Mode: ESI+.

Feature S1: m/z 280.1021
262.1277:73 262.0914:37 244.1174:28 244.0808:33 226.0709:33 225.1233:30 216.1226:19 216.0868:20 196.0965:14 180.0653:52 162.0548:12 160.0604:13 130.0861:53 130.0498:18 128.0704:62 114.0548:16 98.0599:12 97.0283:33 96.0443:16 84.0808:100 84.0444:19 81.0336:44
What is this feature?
Likely formula C10H17NO8 ([M+H]+, ion C10H18NO8+). RT 19 s.
Fragment ions: 262.0914 = C10H16NO7+ (loss of H2O) | 244.0808 = C10H14NO6+ (loss of 2 H2O) | 226.0709 = C10H12NO5+ (loss of 3 H2O) | 216.0868 = C9H14NO5+ (loss of CH2O2 + H2O) | 180.0653 = C9H10NO3+ | 162.0548 = C9H8NO2+ | 160.0604 = C6H10NO4+ | 130.0861 = C6H12NO2+ | 130.0498 = C5H8NO3+ | 128.0704 = C6H10NO2+ | 114.0548 = C5H8NO2+ | 98.0599 = C5H8NO+ | 97.0283 = C5H5O2+ | 96.0443 = C5H6NO+ | 84.0808 = C5H10N+ | 84.0444 = C4H6NO+ | 81.0336 = C5H5O+

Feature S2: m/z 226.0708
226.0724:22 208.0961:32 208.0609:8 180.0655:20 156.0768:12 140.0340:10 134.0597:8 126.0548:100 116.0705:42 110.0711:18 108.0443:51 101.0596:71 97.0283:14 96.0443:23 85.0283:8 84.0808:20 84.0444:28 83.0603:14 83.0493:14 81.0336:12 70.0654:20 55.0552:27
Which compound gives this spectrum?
The ion is C10H12NO5+. Possibly an in-source product of S1. RT 21 s.
Fragment ions: 226.0724 = precursor | 208.0609 = C10H10NO4+ (loss of H2O) | 180.0655 = C9H10NO3+ (loss of CH2O2) | 140.0340 = C6H6NO3+ (loss of C4H6O2) | 134.0597 = C8H8NO+ (loss of C2H4O4) | 126.0548 = C6H8NO2+ | 108.0443 = C6H6NO+ | 101.0596 = C5H9O2+ | 97.0283 = C5H5O2+ | 96.0443 = C5H6NO+ | 85.0283 = C4H5O2+ | 84.0444 = C4H6NO+ | 83.0493 = C5H7O+ | 81.0336 = C5H5O+ | 70.0654 = C4H8N+

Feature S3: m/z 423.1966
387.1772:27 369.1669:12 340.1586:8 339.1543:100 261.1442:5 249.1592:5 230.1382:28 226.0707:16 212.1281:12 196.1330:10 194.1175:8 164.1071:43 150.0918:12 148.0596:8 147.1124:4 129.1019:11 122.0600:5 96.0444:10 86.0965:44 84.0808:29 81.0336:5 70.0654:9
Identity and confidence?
Likely formula C17H30N2O10 ([M+H]+, ion C17H31N2O10+). RT 25 s.
Chance of each structure for C17H30N2O10 [M+H]+: N-Fructosyl isoleucylglutamate, CCC(C)C(NCC1(O)OCC(O)C(O)C1O)C(=O)NC(CCC(=O)O)C(=O)O, p=14% | CC(C)CC(NCC(=O)C(O)C(O)C(O)CO)C(=O)NC(CCC(=O)O)C(=O)O (in silico), p=10% | not listed, p=76%
Fragment ions: 387.1772 = C17H27N2O8+ (loss of 2 H2O) | 369.1669 = C17H25N2O7+ (loss of 3 H2O) | 339.1543 = C16H23N2O6+ (loss of CH8O4) | 261.1442 = C11H21N2O5+ | 249.1592 = C14H21N2O2+ | 230.1382 = C11H20NO4+ | 226.0707 = C10H12NO5+ | 212.1281 = C11H18NO3+ | 196.1330 = C11H18NO2+ | 194.1175 = C11H16NO2+ | 164.1071 = C10H14NO+ | 150.0918 = C9H12NO+ | 148.0596 = C5H10NO4+ | 147.1124 = C6H15N2O2+ | 129.1019 = C6H13N2O+ | 122.0600 = C7H8NO+ | 96.0444 = C5H6NO+ | 86.0965 = C5H12N+ | 84.0808 = C5H10N+ | 81.0336 = C5H5O+ | 70.0654 = C4H8N+

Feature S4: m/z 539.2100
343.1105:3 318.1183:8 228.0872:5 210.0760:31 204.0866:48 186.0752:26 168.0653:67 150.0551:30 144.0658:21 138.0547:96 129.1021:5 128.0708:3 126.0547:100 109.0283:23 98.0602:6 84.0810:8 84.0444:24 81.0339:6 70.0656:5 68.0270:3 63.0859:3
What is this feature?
C21H34N2O14, seen as [M+H]+. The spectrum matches (NAG)(DAM)-None, CC(=O)NC1C(OC2C(COC(C)=O)OC(O)C(NC(C)=O)C2OC(C)C(=O)O)OC(CO)C(O)C1O (MSI level 2). Isomers are not excluded. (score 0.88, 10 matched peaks). RT 28 s.
Fragment ions: 210.0760 = C10H12NO4+ | 204.0866 = C8H14NO5+ HexNAc oxonium | 186.0752 = C8H12NO4+ | 168.0653 = C8H10NO3+ | 150.0551 = C8H8NO2+ | 144.0658 = C6H10NO3+ | 138.0547 = C7H8NO2+ | 126.0547 = C6H8NO2+ | 109.0283 = C6H5O2+ | 84.0444 = C4H6NO+

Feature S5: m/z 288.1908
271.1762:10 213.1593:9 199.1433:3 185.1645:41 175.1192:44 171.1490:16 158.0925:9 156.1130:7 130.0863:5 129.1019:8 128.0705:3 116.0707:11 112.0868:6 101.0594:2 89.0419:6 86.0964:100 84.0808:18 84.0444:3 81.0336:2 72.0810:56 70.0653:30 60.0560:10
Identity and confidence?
Likely formula C13H25N3O4 ([M+H]+, ion C13H26N3O4+). Class: Polypeptides. RT 32 s.
Chance of each structure for C13H25N3O4 [M+H]+: Ile-Val-Gly, CCC(C)C(N)C(=O)NC(C(=O)NCC(=O)O)C(C)C, p=43% | Val-Ile-Gly, CCC(C)C(NC(=O)C(N)C(C)C)C(=O)NCC(=O)O, p=4% | not listed, p=53%
Fragment ions: 213.1593 = C11H21N2O2+ (loss of C2H5NO2) | 185.1645 = C10H21N2O+ | 171.1490 = C9H19N2O+ | 158.0925 = C6H12N3O2+ | 156.1130 = C7H14N3O+ | 130.0863 = C6H12NO2+ | 129.1019 = C6H13N2O+ | 116.0707 = C5H10NO2+ | 112.0868 = C5H10N3+ | 86.0964 = C5H12N+ | 84.0808 = C5H10N+ | 72.0810 = C4H10N+ | 70.0653 = C4H8N+

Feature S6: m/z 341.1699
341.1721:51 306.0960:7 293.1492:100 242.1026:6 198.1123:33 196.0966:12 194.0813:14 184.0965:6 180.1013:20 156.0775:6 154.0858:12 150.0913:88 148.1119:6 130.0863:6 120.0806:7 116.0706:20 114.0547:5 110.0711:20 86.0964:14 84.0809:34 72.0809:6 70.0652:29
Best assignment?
The ion is C16H25N2O6+. RT 34 s.
Fragment ions: 341.1721 = precursor | 293.1492 = C15H21N2O4+ (loss of CH4O2) | 242.1026 = C11H16NO5+ (loss of C5H9NO) | 198.1123 = C10H16NO3+ | 196.0966 = C10H14NO3+ | 194.0813 = C10H12NO3+ | 184.0965 = C9H14NO3+ | 180.1013 = C10H14NO2+ | 154.0858 = C8H12NO2+ | 150.0913 = C9H12NO+ | 148.1119 = C10H14N+ | 130.0863 = C6H12NO2+ | 120.0806 = C8H10N+ | 116.0706 = C5H10NO2+ | 114.0547 = C5H8NO2+ | 86.0964 = C5H12N+ | 84.0809 = C5H10N+ | 72.0809 = C4H10N+ | 70.0652 = C4H8N+

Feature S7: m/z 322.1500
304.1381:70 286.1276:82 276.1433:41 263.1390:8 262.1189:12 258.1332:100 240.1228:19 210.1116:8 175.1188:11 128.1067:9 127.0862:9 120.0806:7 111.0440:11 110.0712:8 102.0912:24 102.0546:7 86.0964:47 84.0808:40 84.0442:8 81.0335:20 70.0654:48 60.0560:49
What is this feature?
Likely formula C13H23NO8 ([M+H]+, ion C13H24NO8+). RT 34 s.
Fragment ions: 304.1381 = C13H22NO7+ (loss of H2O) | 286.1276 = C13H20NO6+ (loss of 2 H2O) | 276.1433 = C12H22NO6+ (loss of CH2O2) | 258.1332 = C12H20NO5+ (loss of CH2O2 + H2O) | 240.1228 = C12H18NO4+ (loss of CH6O4) | 210.1116 = C11H16NO3+ | 128.1067 = C7H14NO+ | 120.0806 = C8H10N+ | 111.0440 = C6H7O2+ | 102.0912 = C5H12NO+ | 102.0546 = C4H8NO2+ | 86.0964 = C5H12N+ | 84.0808 = C5H10N+ | 84.0442 = C4H6NO+ | 81.0335 = C5H5O+ | 70.0654 = C4H8N+

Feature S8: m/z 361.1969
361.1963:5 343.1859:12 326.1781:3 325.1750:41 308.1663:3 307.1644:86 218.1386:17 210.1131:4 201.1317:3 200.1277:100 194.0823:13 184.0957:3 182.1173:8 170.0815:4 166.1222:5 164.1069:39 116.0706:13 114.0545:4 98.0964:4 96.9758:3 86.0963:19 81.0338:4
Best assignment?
Likely formula C16H28N2O7 ([M+H]+, ion C16H29N2O7+). Class: Carboxylic acids and derivatives. RT 67 s.
Fragment ions: 361.1963 = precursor | 343.1859 = C16H27N2O6+ (loss of H2O) | 325.1750 = C16H25N2O5+ (loss of 2 H2O) | 307.1644 = C16H23N2O4+ (loss of 3 H2O) | 218.1386 = C10H20NO4+ | 200.1277 = C10H18NO3+ | 182.1173 = C10H16NO2+ | 170.0815 = C8H12NO3+ | 166.1222 = C10H16NO+ | 164.1069 = C10H14NO+ | 116.0706 = C5H10NO2+ | 86.0963 = C5H12N+

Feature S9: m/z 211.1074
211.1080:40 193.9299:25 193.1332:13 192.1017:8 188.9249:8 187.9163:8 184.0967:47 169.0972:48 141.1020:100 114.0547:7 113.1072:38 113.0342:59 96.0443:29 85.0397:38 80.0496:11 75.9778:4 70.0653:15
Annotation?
The ion is C10H15N2O3+. RT 68 s.
Fragment ions: 211.1080 = precursor | 184.0967 = C9H14NO3+ (loss of HCN) | 169.0972 = C8H13N2O2+ (loss of C2H2O) | 141.1020 = C7H13N2O+ (loss of C3H2O2) | 114.0547 = C5H8NO2+ (loss of C5H7NO) | 113.1072 = C6H13N2+ (loss of C4H2O3) | 113.0342 = C4H5N2O2+ (loss of C6H10O) | 96.0443 = C5H6NO+ | 85.0397 = C3H5N2O+ | 80.0496 = C5H6N+ | 70.0653 = C4H8N+

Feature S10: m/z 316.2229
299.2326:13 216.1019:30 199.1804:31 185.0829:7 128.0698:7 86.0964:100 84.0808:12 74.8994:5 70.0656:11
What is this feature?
Likely formula C15H29N3O4 ([M+H]+, ion C15H30N3O4+). RT 79 s.
Chance of each structure for C15H29N3O4 [M+H]+: Ile-Ile-Ala, CCC(C)C(N)C(=O)NC(C(=O)NC(C)C(=O)O)C(C)CC, p=8% | Leu-Leu-Ala, CC(C)CC(N)C(=O)NC(CC(C)C)C(=O)NC(C)C(=O)O, p=6% | Ile-Leu-Ala, CCC(C)C(N)C(=O)NC(CC(C)C)C(=O)NC(C)C(=O)O, p=6% | Leu-Ile-Ala, CCC(C)C(NC(=O)C(N)CC(C)C)C(=O)NC(C)C(=O)O, p=5% | not listed, p=75%
Fragment ions: 199.1804 = C11H23N2O+ | 128.0698 = C6H10NO2+ | 86.0964 = C5H12N+ | 84.0808 = C5H10N+ | 70.0656 = C4H8N+

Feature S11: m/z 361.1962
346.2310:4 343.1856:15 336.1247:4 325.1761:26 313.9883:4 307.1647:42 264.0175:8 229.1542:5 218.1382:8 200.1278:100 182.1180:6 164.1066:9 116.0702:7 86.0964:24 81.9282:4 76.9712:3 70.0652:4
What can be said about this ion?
Likely formula C16H28N2O7 ([M+H]+, ion C16H29N2O7+). Class: Carboxylic acids and derivatives. RT 97 s.
Fragment ions: 343.1856 = C16H27N2O6+ (loss of H2O) | 325.1761 = C16H25N2O5+ (loss of 2 H2O) | 307.1647 = C16H23N2O4+ (loss of 3 H2O) | 229.1542 = C11H21N2O3+ | 218.1382 = C10H20NO4+ | 200.1278 = C10H18NO3+ | 182.1180 = C10H16NO2+ | 164.1066 = C10H14NO+ | 116.0702 = C5H10NO2+ | 86.0964 = C5H12N+

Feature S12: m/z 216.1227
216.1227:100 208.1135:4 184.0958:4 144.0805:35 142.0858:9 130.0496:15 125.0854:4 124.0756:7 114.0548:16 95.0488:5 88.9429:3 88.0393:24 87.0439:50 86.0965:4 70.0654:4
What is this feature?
The ion is C10H18NO4+. Class: Carboxylic acids and derivatives. RT 100 s.
Fragment ions: 216.1227 = precursor | 184.0958 = C9H14NO3+ (loss of CH4O) | 144.0805 = C10H10N+ (loss of H8O4) | 142.0858 = C7H12NO2+ (loss of C3H6O2) | 130.0496 = C5H8NO3+ (loss of C5H10O) | 124.0756 = C7H10NO+ (loss of C3H8O3) | 114.0548 = C5H8NO2+ | 95.0488 = C6H7O+ | 88.0393 = C3H6NO2+ | 87.0439 = C4H7O2+ | 86.0965 = C5H12N+ | 70.0654 = C4H8N+

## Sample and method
Sample origin: Mus musculus
Acquired on: Q Exactive
Method: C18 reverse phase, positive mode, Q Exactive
Material: stool
Time: post stress
Extract: methanol-water (1:1)
Sleep: sleep deprivation
Strain: C57BL/6N
Treatment: MV
Latitude and longitude as deposited: 42.06 N, 87.67 W
Title: ONR Primary - Stool
Keywords: sleep, GNPS, ONR, Stool, Metabolomics
